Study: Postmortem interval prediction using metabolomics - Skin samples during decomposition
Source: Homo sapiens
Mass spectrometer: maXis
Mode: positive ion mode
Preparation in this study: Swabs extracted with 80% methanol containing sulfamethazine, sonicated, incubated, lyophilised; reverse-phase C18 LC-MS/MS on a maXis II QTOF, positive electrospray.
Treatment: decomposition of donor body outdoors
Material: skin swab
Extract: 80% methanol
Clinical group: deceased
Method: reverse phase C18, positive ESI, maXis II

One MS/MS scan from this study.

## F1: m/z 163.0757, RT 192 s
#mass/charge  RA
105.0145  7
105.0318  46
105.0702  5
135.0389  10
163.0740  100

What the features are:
F1 (163.0757): Ion formula C10H11O2+; adduct and structure open. May be an in-source fragment.
Peak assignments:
105.0318 C7H5O+ (C3H6O lost)
105.0702 C8H9+ (C2H2O2 lost)
163.0740 C10H11O2+ precursor
